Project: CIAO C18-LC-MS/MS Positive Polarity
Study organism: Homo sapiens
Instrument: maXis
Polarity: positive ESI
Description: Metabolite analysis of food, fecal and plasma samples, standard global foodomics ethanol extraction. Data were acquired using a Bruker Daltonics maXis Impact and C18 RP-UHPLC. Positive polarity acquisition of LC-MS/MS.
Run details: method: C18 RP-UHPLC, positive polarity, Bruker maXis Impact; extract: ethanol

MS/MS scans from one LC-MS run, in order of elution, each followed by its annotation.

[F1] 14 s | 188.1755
70.065 89 C4H8N+
72.044 90 C3H6NO+
72.080 450 C4H10N+
84.081 513 C5H10N+
100.076 999 C5H10NO+ loss of C4H12N2
101.076 63
112.112 88 C7H14N+ loss of C2H8N2O
114.091 152 C6H12NO+ loss of C3H10N2
129.101 49 C6H13N2O+ loss of C3H9N
130.087 90
171.148 117 C9H19N2O+ loss of NH3
Which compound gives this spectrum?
[M+H]+ of C9H21N3O. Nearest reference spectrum N1-Acetylspermidine, CC(=O)NCCCNCCCCN; the fit is partial, so an isomer is as likely.

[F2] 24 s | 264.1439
86.097 149
87.032 115
98.094 83
109.063 78
114.055 80 C5H8NO2+
123.080 131
128.107 121 C7H14NO+
131.058 203
135.029 49 C4H7O5+
144.063 66
149.093 57
152.058 115
162.092 52
182.117 301 C10H16NO2+ loss of CH6O4
190.074 40
199.142 48
200.128 999 C10H18NO3+ loss of CH2O2 + H2O
201.132 66
209.080 40
228.124 186
246.134 76
Identity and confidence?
Ion C11H22NO6+, likely [M+H]+ of C11H21NO6; structure open. Likely class: Carboxylic acids and derivatives. Estimated probability 0.94.
Structure candidates for C11H21NO6 [M+H]+, most likely first: CC(C)CC(NCC(=O)C(O)C(O)CO)C(=O)O: 0.19; CC(C)CC(NCC1(O)OCC(O)C1O)C(=O)O (in silico): 0.16; something else: 0.65

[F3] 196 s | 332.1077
72.081 66 C4H10N+
86.095 168
121.066 47
134.057 104
135.067 108 C8H9NO+•
149.069 281
161.069 58
165.011 46 C7H5N2OS+
166.032 280 C8H8NOS+
171.034 48
175.054 51
179.028 262 C8H7N2OS+
180.035 999 C8H8N2OS+•
181.042 413 C8H9N2OS+
185.161 61
191.008 54
210.097 46
280.107 57 C16H14N3O2+ loss of H4OS
281.113 119
314.095 417 C16H16N3O2S+ loss of H2O
315.099 102
Which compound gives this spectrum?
Ion C16H18N3O3S+, likely [M+H]+ of C16H17N3O3S; structure open. Estimated probability 0.97.
Structure candidates for C16H17N3O3S [M+H]+, most likely first: COc1ccc2nc(SCc3[nH]cc(C)c(=O)c3CO)[nH]c2c1 (in silico): 0.16; COc1ccc2nc(S(=O)Cc3[nH]cc(C)c(=O)c3C)[nH]c2c1: 0.05; something else: 0.79

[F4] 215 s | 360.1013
107.072 50
122.059 76 C7H8NO+
134.047 80
135.068 68
149.070 999 C8H9N2O+
150.054 206 C8H8NO2+
161.071 51 C9H9N2O+
163.062 49
179.027 122
180.035 194 C8H8N2OS+•
180.064 88 C9H10NO3+
181.043 42
181.073 93
198.021 83
212.037 799 C9H10NO3S+
213.041 97
312.099 60
326.112 61 C17H16N3O4+ loss of H2S
327.122 290
328.129 41
360.102 254 C17H18N3O4S+ precursor
Annotation?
Level 3: C17H17N3O4S | [M+H]+ | Omeprazole sulfide 5-carboxylic acid or isomer | COc1ccc2[nH]c(SCc3ncc(C(=O)O)c(OC)c3C)nc2c1

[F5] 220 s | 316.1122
108.080 88 C7H10N+
120.081 59
134.048 43
136.076 630 C8H10NO+
137.083 346 C8H11NO+•
149.071 775 C8H9N2O+
150.076 48
150.090 52
154.087 105
168.048 999 C8H10NOS+
169.050 71
170.047 53
181.043 64 C8H9N2OS+
182.063 178
268.107 109 C15H14N3O2+ loss of CH4S
283.132 179
284.135 44
316.112 161 C16H18N3O2S+ precursor
What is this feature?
Tentative: Omeprazole 4-desmethylthioether (C16H17N3O2S, [M+H]+), COc1ccc2[nH]c(SCc3[nH]cc(C)c(=O)c3C)nc2c1, or a close isomer.

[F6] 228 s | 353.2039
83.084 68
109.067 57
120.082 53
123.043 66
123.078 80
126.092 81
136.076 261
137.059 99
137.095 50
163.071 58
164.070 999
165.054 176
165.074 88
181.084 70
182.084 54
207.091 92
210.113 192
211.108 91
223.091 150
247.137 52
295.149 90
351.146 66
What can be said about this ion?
No confident match or formula.

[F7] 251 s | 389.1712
209.108 52
210.075 71 C10H12NO4+
225.102 53 C14H13N2O+
253.097 999 C15H13N2O2+
254.100 129
271.109 225
Annotation?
Ion C20H25N2O6+, likely [M+H]+ of C20H24N2O6; structure open. Estimated probability 0.98.
Structure candidates for C20H24N2O6 [M+H]+, most likely first: Nisoldipine, COC(=O)C1=C(C)NC(C)=C(C(=O)OCC(C)C)C1c1ccccc1[N+](=O)[O-]: 0.10; COC(=O)C1=C(C)N(C)C(C)=C(C(=O)OC(C)C)C1c1ccccc1[N+](=O)[O-]: 0.08; something else: 0.82

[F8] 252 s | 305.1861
95.086 141 C7H11+
108.080 105 C7H10N+
120.081 71 C8H10N+
121.088 81
123.081 44
124.076 117 C7H10NO+
138.090 210 C8H12NO+
162.090 73 C10H12NO+
166.086 200 C9H12NO2+
180.102 999 C10H14NO2+
181.104 109
207.091 185 C14H11N2+ loss of C3H14O3
245.166 173
Identity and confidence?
Composition C17H25N2O3+; not identified further. Estimated probability 0.98.

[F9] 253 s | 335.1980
180.081 108 C13H10N+
192.079 60
206.083 97
207.091 999 C14H11N2+
208.094 141
Annotation?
Ion C19H23N6+, likely [M+H]+ of C19H22N6; structure open. Estimated probability 0.97.
Structure candidates for C19H22N6 [M+H]+, most likely first: CCCCC(N)=NCc1ccc(-c2ccccc2-c2nn[nH]n2)cc1: 0.29; CN1CCN(Cc2ccc(-c3ccccc3-c3nn[nH]n3)cc2)CC1: 0.17; something else: 0.54

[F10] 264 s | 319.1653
106.064 69 C7H8N+
107.073 41
123.080 84
124.075 48 C7H10NO+
130.063 52
134.061 194 C8H8NO+
135.067 61
136.073 57
148.075 999 C9H10NO+
149.081 133
150.091 63 C9H12NO+
166.086 491 C9H12NO2+
167.088 45
176.070 210 C10H10NO2+
194.081 465 C10H12NO3+
195.009 41
Identity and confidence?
Ion C17H23N2O4+, likely [M+H]+ of C17H22N2O4; structure open. Estimated probability 0.86.

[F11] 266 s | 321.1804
83.085 151 C6H11+
108.080 751 C7H10N+
109.084 62
122.096 41 C8H12N+
126.091 312 C7H12NO+
134.095 55 C9H12N+
136.075 754 C8H10NO+
137.079 85
150.091 999 C9H12NO+
151.094 84
168.102 823 C9H14NO2+
169.105 70
178.086 387 C10H12NO2+
179.088 41
196.097 208 C10H14NO3+
233.165 122
261.161 52
275.176 104
What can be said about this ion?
Ion C17H25N2O4+, likely [M+H]+ of C17H24N2O4; structure open. Estimated probability 0.91.

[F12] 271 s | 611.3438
180.102 40 C10H14NO2+
301.155 128 C17H21N2O3+
329.150 70
343.166 159 C22H21N3O+•
344.173 470 C19H24N2O4+•
345.178 97
468.249 999 C26H34N3O5+
469.254 330
470.255 59
593.333 615 C33H45N4O6+ loss of H2O
594.337 215
595.336 53
611.342 53 C33H47N4O7+ precursor
Identity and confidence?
Ion C33H47N4O7+, likely [M+H]+ of C33H46N4O7; structure open. Estimated probability 0.99.
Structure candidates for C33H46N4O7 [M+H]+, most likely first: CCC1C(C=C2NC(Cc3[nH]c(CC4NC(=O)C(C(C)O)=C4C)c(C)c3CCC(=O)O)=C(CCC(=O)O)C2C)NC(=O)C1C: 0.06; CC=C1C(O)NC(Cc2[nH]c(C=c3[nH]c(=C(O)C4NC(=O)C(C)C4CC)c(C)c3CCC(=O)O)c(CCC(=O)O)c2C)C1C: 0.06; something else: 0.88

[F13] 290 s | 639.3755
301.155 123
329.150 58 C18H21N2O4+
343.166 159 C19H23N2O4+
344.173 412 C19H24N2O4+•
345.176 74
468.250 999
469.254 323
470.255 57
593.334 711
594.336 267
595.343 55
Which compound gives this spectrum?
Ion C35H51N4O7+, likely [M+H]+ of C35H50N4O7; structure open. Estimated probability 0.93.

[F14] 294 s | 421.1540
123.081 40
169.053 64 C8H10ClN2+
180.081 254 C13H10N+
181.083 51
190.065 76 C14H8N+
192.080 159 C14H10N+
205.077 54 C13H14Cl+
206.084 171 C14H10N2+•
207.092 999 C14H11N2+
208.094 149
235.098 44 C14H11N4+
241.077 40 C16H14Cl+
243.090 55 C17H11N2+
258.103 82 C16H17ClN+
322.134 50
339.160 77 C22H19N4+ loss of H3ClN2O
345.087 43
360.126 56
Identity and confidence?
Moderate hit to Losartan Carboxaldehyde, CCCCc1nc(Cl)c(C=O)n1Cc1ccc(-c2ccccc2-c2nn[nH]n2)cc1; C22H21ClN6O as [M+H]+. The formula is firmer than the structure.

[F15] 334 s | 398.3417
98.096 15 C6H12N+
123.079 5
209.080 7
398.342 999 C27H44NO+ precursor
Annotation?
Composition C27H44NO+; not identified further. Estimated probability 0.95.

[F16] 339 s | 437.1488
153.069 86 C12H9+
178.077 125 C14H10+•
180.081 362 C13H10N+
181.083 46
190.065 286 C14H8N+
191.071 85
192.069 93
206.083 194 C14H10N2+•
207.091 999 C14H11N2+
208.094 131
235.098 245 C14H11N4+ (*Cc1ccc(-c2ccccc2-c2nn[nH]n2)cc1)
Which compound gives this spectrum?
Putatively Losartan carboxylic acid (C22H21ClN6O2, [M+H]+): CCCCc1nc(Cl)c(C(=O)O)n1Cc1ccc(-c2ccccc2-c2nn[nH]n2)cc1

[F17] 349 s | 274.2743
88.076 63
93.070 21 C7H9+
97.065 23 C6H9O+
102.092 81
106.087 79
107.087 23
109.065 39
110.067 14
111.045 18
115.076 14 C6H11O2+
119.085 18
121.101 35 C9H13+
123.080 45
133.102 19
135.081 15
139.112 41 C9H15O+
153.018 20
173.097 16
230.248 28 C14H32NO+ loss of C2H4O
256.263 128 C16H34NO+ loss of H2O
257.269 21
274.274 999 C16H36NO2+ precursor
Annotation?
Composition C16H36NO2+; not identified further. Estimated probability 1.00.

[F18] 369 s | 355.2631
111.080 120 C7H11O+
119.086 165 C9H11+
121.100 143 C9H13+
123.081 175
133.101 299 C10H13+
135.116 146 C10H15+
145.100 787 C11H13+
146.103 135
147.118 266
149.133 427 C11H17+
157.103 149
159.116 109 C12H15+
171.116 145 C13H15+
185.132 107 C14H17+
199.147 234 C15H19+
201.164 158 C15H21+
209.081 158
213.164 181 C16H21+
215.181 183
309.257 999 C23H33+ loss of CH2O2
310.261 160
355.265 266 C24H35O2+ precursor
What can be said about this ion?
Composition C24H35O2+; not identified further. May be an in-source fragment. Estimated probability 1.00.

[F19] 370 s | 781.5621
123.041 118
137.058 102
181.082 55
197.077 90
209.076 72
215.180 58
253.140 48
255.120 76
309.257 435 C23H33+
310.261 156
337.253 262
338.259 67
355.263 909 C24H35O2+
356.268 257
373.274 999 C24H37O3+
374.276 248
391.284 450 C24H39O4+
392.288 110
393.222 50 C29H29O+
395.173 49
453.210 51
779.413 66
Annotation?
Composition C48H77O8+; not identified further. Estimated probability 1.00.

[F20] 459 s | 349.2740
109.065 87 C7H9O+
123.080 282
179.143 999 C12H19O+
180.147 117
293.210 211 C18H29O3+ loss of C4H8
349.273 288 C22H37O3+ precursor
Which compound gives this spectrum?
Composition C22H37O3+; not identified further. Estimated probability 1.00.

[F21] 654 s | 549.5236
95.085 597 C7H11+
97.064 419 C6H9O+
97.100 380 C7H13+
99.044 294 C5H7O2+
109.065 390 C7H9O+
109.101 999 C8H13+
111.080 317 C7H11O+
111.116 543 C8H15+
121.100 498
123.041 288
123.080 806
123.117 776 C9H15+
124.086 419
137.096 308 C9H13O+
137.132 284 C10H17+
139.111 368 C9H15O+
149.132 284 C11H17+
151.148 439 C11H19+
163.148 376 C12H19+
531.515 741
532.520 320
547.508 587
What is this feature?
Precursor ion composition C36H69O3+; no structure assigned.
